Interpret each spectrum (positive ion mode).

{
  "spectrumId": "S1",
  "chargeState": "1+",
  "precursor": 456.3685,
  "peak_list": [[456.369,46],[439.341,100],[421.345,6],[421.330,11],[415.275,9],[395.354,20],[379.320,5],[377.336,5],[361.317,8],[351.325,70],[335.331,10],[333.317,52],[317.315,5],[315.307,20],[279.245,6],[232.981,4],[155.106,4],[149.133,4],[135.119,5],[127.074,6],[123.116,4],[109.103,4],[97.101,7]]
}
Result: Ion C26H50NO5+, likely [M+NH4]+ of C26H46O5; structure open. tR 4.2 min.
Peak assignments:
  456.369 C26H50NO5+ (precursor)
  439.341 C26H47O5+ (loss of NH3)
  421.330 C26H45O4+ (loss of H2O + NH3)
  395.354 C25H47O3+ (loss of CH3NO2)
  379.320 C24H43O3+ (loss of C2H7NO2)
  351.325 C23H43O2+ (loss of C3H7NO3)
  335.331 C23H43O+ (loss of C3H7NO4)
  333.317 C23H41O+ (loss of C3H9NO4)
  315.307 C23H39+ (loss of C3H11NO5)
  155.106 C9H15O2+
  149.133 C11H17+
  97.101 C7H13+
Ranked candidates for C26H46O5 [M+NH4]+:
  CCCCCCCCCCCCCCCCCC=C1CC(CO)(COC(C)=O)OC1=O 46%
  not listed 54%

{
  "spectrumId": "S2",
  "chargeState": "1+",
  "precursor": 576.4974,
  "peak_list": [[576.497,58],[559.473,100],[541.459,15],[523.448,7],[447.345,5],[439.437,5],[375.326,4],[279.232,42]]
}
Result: Ion C36H66NO4+, likely [M+NH4]+ of C36H62O4; structure open. tR 4.4 min.
Peak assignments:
  576.497 C36H66NO4+ (precursor)
  559.473 C36H63O4+ (loss of NH3)
  447.345 C28H47O4+ (loss of C8H19N)
  375.326 C25H43O2+
  279.232 C18H31O2+

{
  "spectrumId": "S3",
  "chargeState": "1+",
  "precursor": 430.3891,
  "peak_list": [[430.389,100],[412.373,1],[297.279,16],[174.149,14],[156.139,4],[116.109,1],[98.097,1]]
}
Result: Ion C25H52NO4+, likely [M+H]+ of C25H51NO4; structure open. Class: Fatty Acyls. tR 4.4 min.
Peak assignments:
  430.389 C25H52NO4+ (precursor)
  297.279 C19H37O2+ (loss of C6H15NO2)
  174.149 C9H20NO2+
  156.139 C9H18NO+
  98.097 C6H12N+
Ranked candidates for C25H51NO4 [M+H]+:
  CCCCCCCCCCCCCCCC(=O)OC(C)CN(CC(C)O)CC(C)O (in silico) 17%
  not listed 83%

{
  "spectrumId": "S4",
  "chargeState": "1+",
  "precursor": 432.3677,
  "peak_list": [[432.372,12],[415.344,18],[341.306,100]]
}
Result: Ion C24H50NO5+, likely [M+NH4]+ of C24H46O5; structure open. tR 4.4 min.
Peak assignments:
  432.372 C24H50NO5+ (precursor)
  415.344 C24H47O5+ (loss of NH3)
  341.306 C21H41O3+ (loss of C3H9NO2)

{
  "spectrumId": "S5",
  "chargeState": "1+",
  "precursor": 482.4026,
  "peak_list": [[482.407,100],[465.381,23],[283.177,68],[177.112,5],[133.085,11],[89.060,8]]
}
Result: Ion C25H56NO7+, likely [M+NH4]+ of C25H52O7; structure open. tR 4.4 min.
Peak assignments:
  482.407 C25H56NO7+ (precursor)
  465.381 C25H53O7+ (loss of NH3)
  283.177 C12H27O7+ (loss of C13H29N)
Ranked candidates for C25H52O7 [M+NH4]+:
  CCCCCCCCCCCCCOCCOCCOCCOCCOCCOCCO 22%
  CCCCCCCCCCCC(C)OCCOCCOCCOCCOCCOCCO (in silico) 10%
  not listed 68%

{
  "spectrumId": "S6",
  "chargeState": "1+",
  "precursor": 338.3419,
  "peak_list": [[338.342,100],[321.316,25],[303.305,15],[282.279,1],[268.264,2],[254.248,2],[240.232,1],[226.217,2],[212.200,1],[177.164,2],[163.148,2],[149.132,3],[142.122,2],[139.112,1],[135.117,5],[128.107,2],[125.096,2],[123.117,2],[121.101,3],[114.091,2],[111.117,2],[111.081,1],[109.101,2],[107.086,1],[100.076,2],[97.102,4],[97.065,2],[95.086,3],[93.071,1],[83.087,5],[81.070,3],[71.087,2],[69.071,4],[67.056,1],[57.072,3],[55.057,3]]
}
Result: C22H43NO, seen as [M+H]+: FA 22:1 amide. tR 4.6 min.
Peak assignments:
  338.342 C22H44NO+ (precursor)
  321.316 C22H41O+ (loss of NH3)
  303.305 C22H39+ (loss of H2O + NH3)
  254.248 C16H32NO+ (loss of C6H12)
  240.232 C15H30NO+ (loss of C7H14)
  226.217 C14H28NO+ (loss of C8H16)
  177.164 C13H21+ (loss of C9H23NO)
  163.148 C12H19+ (loss of C10H25NO)
  149.132 C11H17+ (loss of C11H27NO)
  142.122 C8H16NO+ (loss of C14H28)
  139.112 C9H15O+ (loss of C13H29N)
  135.117 C10H15+
  128.107 C7H14NO+
  125.096 C8H13O+
  123.117 C9H15+
  121.101 C9H13+
  114.091 C6H12NO+
  111.117 C8H15+
  111.081 C7H11O+
  109.101 C8H13+
  107.086 C8H11+
  100.076 C5H10NO+
  97.102 C7H13+
  97.065 C6H9O+
  95.086 C7H11+
  93.071 C7H9+
  83.087 C6H11+
  81.070 C6H9+

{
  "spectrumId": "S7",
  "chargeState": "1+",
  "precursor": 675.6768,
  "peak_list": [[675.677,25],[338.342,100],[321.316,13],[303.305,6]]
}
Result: Ion formula C44H87N2O2+; adduct and structure open. tR 4.6 min.
Peak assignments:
  675.677 C44H87N2O2+ (precursor)
  338.342 C22H44NO+
  321.316 C22H41O+
  303.305 C22H39+

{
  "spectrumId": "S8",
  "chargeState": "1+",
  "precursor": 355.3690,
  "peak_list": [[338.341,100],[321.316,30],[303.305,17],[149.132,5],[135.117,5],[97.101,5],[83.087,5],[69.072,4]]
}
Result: Ion formula probably C22H47N2O+. tR 4.6 min.
Peak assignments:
  338.341 C22H44NO+ (loss of NH3)
  149.132 C11H17+
  135.117 C10H15+
  97.101 C7H13+
  83.087 C6H11+

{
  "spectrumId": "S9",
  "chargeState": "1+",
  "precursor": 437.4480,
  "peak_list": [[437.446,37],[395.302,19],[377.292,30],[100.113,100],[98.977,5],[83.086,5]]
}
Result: Ion C28H57N2O+, likely [M+H]+ of C28H56N2O; structure open. tR 4.6 min.
Peak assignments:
  437.446 C28H57N2O+ (precursor)
  100.113 C6H14N+
  83.086 C6H11+

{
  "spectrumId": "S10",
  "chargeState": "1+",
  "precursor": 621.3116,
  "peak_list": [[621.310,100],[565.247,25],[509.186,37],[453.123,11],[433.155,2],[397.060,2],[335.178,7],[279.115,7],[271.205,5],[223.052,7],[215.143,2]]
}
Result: Ion C33H51O7P2+, likely [M+H]+ of C33H50O7P2; structure open. tR 5.0 min.
Peak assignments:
  621.310 C33H51O7P2+ (precursor)
  565.247 C29H43O7P2+ (loss of C4H8)
  509.186 C25H35O7P2+ (loss of C8H16)
  453.123 C21H27O7P2+ (loss of C12H24)
  433.155 C19H31O7P2+ (loss of C14H20)
  397.060 C17H19O7P2+
  335.178 C19H28O3P+
  279.115 C15H20O3P+
  271.205 C19H27O+
  223.052 C11H12O3P+
  215.143 C15H19O+
Ranked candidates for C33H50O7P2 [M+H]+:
  CC(C)(C)c1ccc(OP2OCC3(CO2)COP(=O)(Oc2ccc(C(C)(C)C)cc2C(C)(C)C)OC3)c(C(C)(C)C)c1 30%
  CC(C)(C)c1ccc(OP2(=O)OCC3(CO2)COP(=O)(c2ccc(C(C)(C)C)cc2C(C)(C)C)OC3)c(C(C)(C)C)c1 (in silico) 4%
  not listed 66%

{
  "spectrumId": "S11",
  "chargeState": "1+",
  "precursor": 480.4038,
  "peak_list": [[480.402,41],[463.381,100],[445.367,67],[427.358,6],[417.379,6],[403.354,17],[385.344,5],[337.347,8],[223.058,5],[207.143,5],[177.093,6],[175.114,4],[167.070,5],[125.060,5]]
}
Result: Ion C29H54NO4+, likely [M+NH4]+ of C29H50O4; structure open. tR 5.0 min.
Peak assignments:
  480.402 C29H54NO4+ (precursor)
  463.381 C29H51O4+ (loss of NH3)
  445.367 C29H49O3+ (loss of H2O + NH3)
  427.358 C29H47O2+ (loss of 2 H2O + NH3)
  337.347 C23H45O+ (loss of C6H9NO3)
  167.070 C9H11O3+
  125.060 C7H9O2+
Ranked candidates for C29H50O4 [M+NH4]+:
  Alpha-Tocospiro A, CC(=O)C1(O)C(C)=C(C)C(=O)C12CCC(C)(CCCC(C)CCCC(C)CCCC(C)C)O2 11%
  CC(=O)C12OC(C)(CCCC(C)CCCC(C)CCCC(C)C)CCC1(O)C(=O)C(C)=C2C 7%
  not listed 82%

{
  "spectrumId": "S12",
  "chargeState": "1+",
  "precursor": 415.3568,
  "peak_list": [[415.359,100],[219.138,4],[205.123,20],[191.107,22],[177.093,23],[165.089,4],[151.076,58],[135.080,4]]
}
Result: Ion formula C28H47O2+; adduct and structure open. tR 5.2 min.
Peak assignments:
  415.359 C28H47O2+ (precursor)
  219.138 C14H19O2+ (loss of C14H28)
  205.123 C13H17O2+
  191.107 C12H15O2+
  151.076 C9H11O2+
  135.080 C9H11O+
Ranked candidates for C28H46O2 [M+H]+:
  CC(C)=CCCC(C)CCCC(C)CCCC1(C)CCc2cc(O)c(C)c(C)c2O1 15%
  CC(C)=CCCC(C)CCCC(C)CCCC1(C)CCc2c(C)c(O)cc(C)c2O1 7%
  not listed 78%

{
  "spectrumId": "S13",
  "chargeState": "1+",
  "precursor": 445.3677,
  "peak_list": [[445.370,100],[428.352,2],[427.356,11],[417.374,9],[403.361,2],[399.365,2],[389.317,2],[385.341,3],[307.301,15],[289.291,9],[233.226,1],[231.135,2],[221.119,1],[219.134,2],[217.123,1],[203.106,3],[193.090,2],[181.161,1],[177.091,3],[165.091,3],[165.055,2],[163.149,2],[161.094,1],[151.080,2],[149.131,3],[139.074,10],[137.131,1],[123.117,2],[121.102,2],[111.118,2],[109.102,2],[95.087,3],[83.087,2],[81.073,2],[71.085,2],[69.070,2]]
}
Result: Ion formula C29H49O3+; adduct and structure open. tR 5.2 min.
Peak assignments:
  445.370 C29H49O3+ (precursor)
  427.356 C29H47O2+ (loss of H2O)
  417.374 C28H49O2+ (loss of CO)
  399.365 C28H47O+ (loss of CH2O2)
  307.301 C21H39O+ (loss of C8H10O2)
  289.291 C21H37+ (loss of C8H12O3)
  233.226 C17H29+
  221.119 C13H17O3+
  217.123 C14H17O2+
  203.106 C13H15O2+
  177.091 C11H13O2+
  165.091 C10H13O2+
  165.055 C9H9O3+
  123.117 C9H15+
  121.102 C9H13+
  111.118 C8H15+
  95.087 C7H11+
  71.085 C5H11+
  69.070 C5H9+
Ranked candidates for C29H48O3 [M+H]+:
  CC(=CCC1=C(C)C(=O)C2(C)OC2(C)C1=O)CCCC(C)CCCC(C)CCCC(C)C 6%
  Cc1c(C)c2c(c(C=O)c1O)CCC(C)(CCCC(C)CCCC(C)CCCC(C)C)O2 4%
  not listed 90%

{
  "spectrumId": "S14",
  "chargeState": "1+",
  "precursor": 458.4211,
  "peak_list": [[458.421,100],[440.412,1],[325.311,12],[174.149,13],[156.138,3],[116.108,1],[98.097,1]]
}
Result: Ion formula C27H56NO4+; adduct and structure open. tR 5.2 min.
Peak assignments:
  458.421 C27H56NO4+ (precursor)
  440.412 C27H54NO3+ (loss of H2O)
  325.311 C21H41O2+ (loss of C6H15NO2)
  174.149 C9H20NO2+
  156.138 C9H18NO+
  116.108 C6H14NO+
  98.097 C6H12N+

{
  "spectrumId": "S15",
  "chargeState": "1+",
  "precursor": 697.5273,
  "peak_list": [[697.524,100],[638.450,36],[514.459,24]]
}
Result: [M+Na]+ of SM 32:1;O2, C37H75N2O6P. tR 5.2 min.
Peak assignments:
  697.524 C37H75N2NaO6P+ (precursor)
  638.450 C34H66NNaO6P+ (loss of C3H9N)
  514.459 C32H61NNaO2+ (loss of C5H14NO4P)

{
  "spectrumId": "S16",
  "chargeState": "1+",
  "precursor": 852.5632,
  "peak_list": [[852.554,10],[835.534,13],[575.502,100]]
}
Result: Lipid: PI 34:2 (C43H79O13P, [M+NH4]+). tR 5.3 min.
Peak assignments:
  852.554 C43H83NO13P+ (precursor)
  835.534 C43H80O13P+ (loss of NH3)
  575.502 C37H67O4+

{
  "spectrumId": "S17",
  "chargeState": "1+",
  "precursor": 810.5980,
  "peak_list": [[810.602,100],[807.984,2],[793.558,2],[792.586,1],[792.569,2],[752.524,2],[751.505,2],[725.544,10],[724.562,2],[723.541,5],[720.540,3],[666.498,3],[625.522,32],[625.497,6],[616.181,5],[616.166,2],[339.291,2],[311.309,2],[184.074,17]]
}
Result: Fragments are those of a phosphatidylcholine. Mass fits PC 38:4, C46H84NO8P, as [M+H]+. tR 5.4 min.
Peak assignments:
  810.602 C46H85NO8P+ (precursor)
  752.524 C42H75NO8P+ (loss of C4H10)
  724.562 C42H79NO6P+ (loss of C4H6O2)
  625.522 C41H69O4+ (loss of C5H16NO4P)
  625.497 C37H70O5P+ (loss of C9H15NO3)
  339.291 C21H39O3+
  184.074 C5H15NO4P+

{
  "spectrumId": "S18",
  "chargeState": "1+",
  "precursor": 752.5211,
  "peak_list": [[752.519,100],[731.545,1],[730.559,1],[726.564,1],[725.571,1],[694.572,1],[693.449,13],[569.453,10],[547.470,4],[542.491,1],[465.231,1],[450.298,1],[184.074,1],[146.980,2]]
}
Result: Ion C40H76NNaO8P+, likely [M+Na]+ of C40H76NO8P; structure open. tR 5.9 min.
Peak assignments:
  752.519 C40H76NNaO8P+ (precursor)
  693.449 C37H67NaO8P+ (loss of C3H9N)

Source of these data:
Species: Homo sapiens
Run details: material: fasted plasma; method: positive mode QTOF; clinical group: bipolar disorder (type I)
Title: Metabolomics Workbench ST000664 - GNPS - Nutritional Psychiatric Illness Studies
